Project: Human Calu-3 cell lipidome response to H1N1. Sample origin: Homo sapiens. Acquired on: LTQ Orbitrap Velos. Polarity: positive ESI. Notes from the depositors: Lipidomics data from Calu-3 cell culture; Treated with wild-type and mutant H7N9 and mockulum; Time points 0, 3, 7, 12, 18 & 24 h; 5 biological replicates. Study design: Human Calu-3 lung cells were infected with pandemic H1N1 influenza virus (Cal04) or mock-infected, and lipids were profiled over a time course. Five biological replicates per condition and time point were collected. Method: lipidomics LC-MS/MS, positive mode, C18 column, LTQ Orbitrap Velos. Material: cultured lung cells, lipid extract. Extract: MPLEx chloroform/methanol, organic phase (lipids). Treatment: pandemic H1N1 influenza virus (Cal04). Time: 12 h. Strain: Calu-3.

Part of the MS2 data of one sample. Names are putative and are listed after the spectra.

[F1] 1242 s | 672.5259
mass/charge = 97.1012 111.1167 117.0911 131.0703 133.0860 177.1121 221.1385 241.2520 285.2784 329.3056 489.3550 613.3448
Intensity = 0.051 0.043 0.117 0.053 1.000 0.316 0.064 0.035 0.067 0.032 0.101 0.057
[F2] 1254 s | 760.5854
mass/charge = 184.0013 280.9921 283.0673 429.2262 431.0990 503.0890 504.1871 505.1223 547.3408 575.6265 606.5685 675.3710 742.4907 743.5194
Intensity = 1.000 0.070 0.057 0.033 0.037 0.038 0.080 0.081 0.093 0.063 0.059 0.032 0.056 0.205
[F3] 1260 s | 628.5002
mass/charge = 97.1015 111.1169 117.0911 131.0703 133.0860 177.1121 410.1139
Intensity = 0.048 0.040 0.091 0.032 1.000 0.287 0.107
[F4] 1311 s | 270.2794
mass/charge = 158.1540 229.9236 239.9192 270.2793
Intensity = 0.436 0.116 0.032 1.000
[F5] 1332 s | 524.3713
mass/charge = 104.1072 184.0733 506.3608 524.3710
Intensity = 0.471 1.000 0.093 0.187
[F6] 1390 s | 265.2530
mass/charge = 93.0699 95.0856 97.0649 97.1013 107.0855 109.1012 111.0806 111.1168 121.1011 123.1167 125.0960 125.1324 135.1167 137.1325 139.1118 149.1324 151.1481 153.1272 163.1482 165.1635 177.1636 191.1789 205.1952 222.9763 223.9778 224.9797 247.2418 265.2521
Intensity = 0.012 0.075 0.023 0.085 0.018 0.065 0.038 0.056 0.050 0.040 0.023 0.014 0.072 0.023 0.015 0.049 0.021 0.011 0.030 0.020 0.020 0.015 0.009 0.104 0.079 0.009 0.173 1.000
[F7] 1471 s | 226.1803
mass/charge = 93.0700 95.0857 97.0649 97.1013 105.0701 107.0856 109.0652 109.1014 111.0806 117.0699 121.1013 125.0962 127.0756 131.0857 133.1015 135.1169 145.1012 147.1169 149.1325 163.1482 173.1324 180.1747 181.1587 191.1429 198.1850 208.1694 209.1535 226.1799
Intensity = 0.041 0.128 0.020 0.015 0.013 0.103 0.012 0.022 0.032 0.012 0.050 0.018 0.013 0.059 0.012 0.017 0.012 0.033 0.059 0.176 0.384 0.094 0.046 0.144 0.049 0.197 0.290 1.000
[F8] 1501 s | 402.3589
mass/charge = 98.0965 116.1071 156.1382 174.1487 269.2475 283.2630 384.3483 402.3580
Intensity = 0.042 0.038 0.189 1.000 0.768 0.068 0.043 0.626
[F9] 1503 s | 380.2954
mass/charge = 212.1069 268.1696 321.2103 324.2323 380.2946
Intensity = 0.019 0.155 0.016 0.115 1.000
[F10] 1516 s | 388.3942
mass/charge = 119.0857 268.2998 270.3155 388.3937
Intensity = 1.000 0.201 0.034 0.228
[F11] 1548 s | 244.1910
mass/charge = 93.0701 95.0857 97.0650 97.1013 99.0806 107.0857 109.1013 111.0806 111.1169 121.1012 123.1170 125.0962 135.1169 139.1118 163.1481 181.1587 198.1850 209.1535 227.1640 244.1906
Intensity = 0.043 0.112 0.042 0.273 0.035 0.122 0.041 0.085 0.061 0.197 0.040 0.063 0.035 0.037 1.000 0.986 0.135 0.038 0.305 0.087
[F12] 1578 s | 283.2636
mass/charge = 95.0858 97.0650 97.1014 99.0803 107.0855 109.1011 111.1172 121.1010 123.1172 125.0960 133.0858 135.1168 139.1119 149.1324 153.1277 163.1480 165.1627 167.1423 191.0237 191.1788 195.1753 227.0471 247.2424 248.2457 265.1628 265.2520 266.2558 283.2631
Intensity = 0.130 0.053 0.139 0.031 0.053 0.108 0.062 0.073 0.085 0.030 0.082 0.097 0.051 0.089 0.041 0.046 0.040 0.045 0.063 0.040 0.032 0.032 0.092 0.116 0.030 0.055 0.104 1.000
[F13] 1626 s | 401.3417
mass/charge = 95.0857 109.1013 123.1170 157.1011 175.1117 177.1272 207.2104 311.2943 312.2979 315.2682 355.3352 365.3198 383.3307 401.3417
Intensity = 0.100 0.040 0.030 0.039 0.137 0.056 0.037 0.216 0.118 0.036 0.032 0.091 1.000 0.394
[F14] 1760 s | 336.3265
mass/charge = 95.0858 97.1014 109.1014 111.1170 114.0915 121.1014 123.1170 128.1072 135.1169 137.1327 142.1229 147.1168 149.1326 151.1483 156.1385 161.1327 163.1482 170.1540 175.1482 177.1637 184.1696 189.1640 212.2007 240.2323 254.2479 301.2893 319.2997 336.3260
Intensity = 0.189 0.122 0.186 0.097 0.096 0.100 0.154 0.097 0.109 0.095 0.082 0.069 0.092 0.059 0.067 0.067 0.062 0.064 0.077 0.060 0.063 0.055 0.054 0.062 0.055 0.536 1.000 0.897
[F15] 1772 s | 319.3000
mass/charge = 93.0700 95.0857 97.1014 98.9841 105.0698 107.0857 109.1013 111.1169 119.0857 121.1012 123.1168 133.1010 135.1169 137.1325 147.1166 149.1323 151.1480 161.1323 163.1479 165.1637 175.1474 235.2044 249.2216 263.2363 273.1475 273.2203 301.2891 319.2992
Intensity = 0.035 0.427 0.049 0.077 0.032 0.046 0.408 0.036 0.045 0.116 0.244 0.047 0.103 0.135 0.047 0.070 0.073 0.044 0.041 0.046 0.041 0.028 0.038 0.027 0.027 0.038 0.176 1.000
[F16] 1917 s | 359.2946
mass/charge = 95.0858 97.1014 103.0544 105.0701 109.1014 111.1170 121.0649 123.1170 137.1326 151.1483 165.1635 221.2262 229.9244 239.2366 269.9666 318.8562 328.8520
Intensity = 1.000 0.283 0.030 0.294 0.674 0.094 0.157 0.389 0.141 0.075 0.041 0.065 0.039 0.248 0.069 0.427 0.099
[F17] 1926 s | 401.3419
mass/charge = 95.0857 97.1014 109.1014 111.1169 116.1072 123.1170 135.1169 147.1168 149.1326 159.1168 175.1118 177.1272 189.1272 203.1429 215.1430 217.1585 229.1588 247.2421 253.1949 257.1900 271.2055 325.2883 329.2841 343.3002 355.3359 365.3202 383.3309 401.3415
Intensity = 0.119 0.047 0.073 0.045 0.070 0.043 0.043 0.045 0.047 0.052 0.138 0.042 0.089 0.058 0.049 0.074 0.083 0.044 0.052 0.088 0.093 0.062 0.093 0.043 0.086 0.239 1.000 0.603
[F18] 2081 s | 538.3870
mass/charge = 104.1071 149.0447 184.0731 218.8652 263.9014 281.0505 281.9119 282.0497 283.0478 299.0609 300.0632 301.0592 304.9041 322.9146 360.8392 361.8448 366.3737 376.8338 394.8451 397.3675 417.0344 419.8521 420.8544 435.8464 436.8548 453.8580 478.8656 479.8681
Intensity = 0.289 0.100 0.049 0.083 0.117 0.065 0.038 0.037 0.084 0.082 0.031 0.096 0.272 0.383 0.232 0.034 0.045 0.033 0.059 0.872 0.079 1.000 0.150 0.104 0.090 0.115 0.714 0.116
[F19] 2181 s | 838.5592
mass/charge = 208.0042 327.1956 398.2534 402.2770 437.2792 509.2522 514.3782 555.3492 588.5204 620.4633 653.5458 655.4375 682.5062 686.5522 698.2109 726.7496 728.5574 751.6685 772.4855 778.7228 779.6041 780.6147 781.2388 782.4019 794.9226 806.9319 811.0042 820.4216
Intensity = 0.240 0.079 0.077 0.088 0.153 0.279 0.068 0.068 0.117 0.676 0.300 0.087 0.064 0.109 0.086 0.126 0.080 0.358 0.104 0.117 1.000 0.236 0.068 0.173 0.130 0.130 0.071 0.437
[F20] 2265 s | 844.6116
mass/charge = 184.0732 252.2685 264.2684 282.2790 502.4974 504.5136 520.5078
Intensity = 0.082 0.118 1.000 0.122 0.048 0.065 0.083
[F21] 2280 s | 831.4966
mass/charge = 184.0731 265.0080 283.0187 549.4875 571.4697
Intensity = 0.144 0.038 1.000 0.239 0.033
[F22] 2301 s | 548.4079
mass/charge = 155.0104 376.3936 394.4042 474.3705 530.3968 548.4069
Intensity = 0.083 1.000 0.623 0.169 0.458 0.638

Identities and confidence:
F1 (672.5259): Fragment formulas: 285.2784 C18H37O2+, 221.1385 C10H21O5+, 177.1121 C8H17O4+, 133.0860 C6H13O3+, 131.0703 C6H11O3+, 117.0911 C6H13O2+. C34H74NO11+; most likely C34H70O11 as [M+NH4]+. No structure assigned.
Structure candidates for C34H70O11 [M+NH4]+, most likely first: CCCCCCCCCCCCCCOCCOCCOCCOCCOCCOCCOCCOCCOCCOCCO (49%) | none of these (51%)
F2 (760.5854): Peaks explained: 547.3408 C28H52O8P+, 184.0013 C3H7NO6P+. Ion formula C42H83NO8P+; adduct and structure open.
F3 (628.5002): C32H70NO10+; most likely C32H66O10 as [M+NH4]+. No structure assigned. Class: Organooxygen compounds.
Structure candidates for C32H66O10 [M+NH4]+, most likely first: CCCCCCCCCCCCCCOCCOCCOCCOCCOCCOCCOCCOCCOCCO (38%) | none of these (62%)
F4 (270.2794): Ion formula C17H36NO+; adduct and structure open.
F5 (524.3713): Fragments are those of a lysophosphatidylcholine. Mass fits LPC 18:0, C26H54NO7P, as [M+H]+.
F6 (265.2530): Assigned ions: 247.2418 C18H31+, 97.1013 C7H13+, 95.0856 C7H11+. Ion formula C18H33O+; adduct and structure open.
F7 (226.1803): Assigned ions: 209.1535 C13H21O2+, 208.1694 C13H22NO+, 173.1324 C13H17+. Ion formula C13H24NO2+; adduct and structure open.
F8 (402.3589): C23H48NO4+; most likely C23H47NO4 as [M+H]+. No structure assigned.
F9 (380.2954): Main product ions: 324.2323 C22H30NO+, 268.1696 C18H22NO+, 212.1069 C14H14NO+. C26H38NO+; most likely C26H37NO as [M+H]+. No structure assigned.
Structure candidates for C26H37NO [M+H]+, most likely first: 2-phenyl-N-(2,4,6-tritert-butylphenyl)acetamide, CC(C)(C)c1cc(C(C)(C)C)c(NC(=O)Cc2ccccc2)c(C(C)(C)C)c1 (22%) | Cc1ccc(C(=O)Nc2c(C(C)(C)C)cc(C(C)(C)C)cc2C(C)(C)C)cc1 (in silico) (4%) | none of these (74%)
F10 (388.3942): Ion formula C27H50N+; adduct and structure open. Class: Benzene and substituted derivatives.
F11 (244.1910): Ion formula C13H26NO3+; adduct and structure open.
F12 (283.2636): Ion formula C18H35O2+; adduct and structure open.
F13 (401.3417): Ion formula C27H45O2+; adduct and structure open.
F14 (336.3265): Main product ions: 319.2997 C22H39O+, 301.2893 C22H37+, 123.1170 C9H15+, 109.1014 C8H13+, 97.1014 C7H13+, 95.0858 C7H11+. Ion formula C22H42NO+; adduct and structure open.
F15 (319.3000): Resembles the [M+H-H2O]+ spectrum of FA 18:2 (m/z 263.2369); the precursor differs by +C4H8. (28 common, 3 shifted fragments) That gives C22H39O+. Reads as C4H8 more (longer chain). The link is tentative.
F16 (359.2946): Ion formula C24H39O2+; adduct and structure open.
Structure candidates, most likely first: 1-Phenyloctadecane-1,3-dione, CCCCCCCCCCCCCCCC(=O)CC(=O)c1ccccc1 as [M+H]+ (13%) | [(2R)-2-hydroxy-2-phenylethyl] hexadecanoate, CCCCCCCCCCCCCCCC(=O)OCC(O)c1ccccc1 as [M+H-H2O]+ (4%) | (4-ethenylphenyl) hexadecanoate, C=Cc1ccc(OC(=O)CCCCCCCCCCCCCCC)cc1 as [M+H]+ (3%) | [(Z)-2-phenylethenyl] hexadecanoate, CCCCCCCCCCCCCCCC(=O)OC=Cc1ccccc1 as [M+H]+ (in silico) (3%) | none of these (77%)
F17 (401.3419): Fragment formulas: 383.3309 C27H43O+, 365.3202 C27H41+, 329.2841 C23H37O+, 271.2055 C19H27O+, 175.1118 C12H15O+, 95.0857 C7H11+. Ion formula C27H45O2+; adduct and structure open.
F18 (538.3870): lysophosphatidylethanolamine; LPE 22:0; C27H56NO7P; [M+H]+.
F19 (838.5592): Level 3: PS 40:5 | C46H80NO10P | [M+H]+.
F20 (844.6116): C46H86NO12+; most likely C46H87NO13 as [M+H-H2O]+. No structure assigned.
F21 (831.4966): C41H77NaO13P+; most likely C41H77O13P as [M+Na]+. No structure assigned.
F22 (548.4079): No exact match. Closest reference: LPE O-18:2 ([M+H]+ 464.3136), shifted by +84.0939 (+C6H12). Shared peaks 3, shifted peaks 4. Ion C29H59NO6P+, neutral C29H58NO6P. Probably C6H12 more (longer chain); the site is not known. The link is tentative.
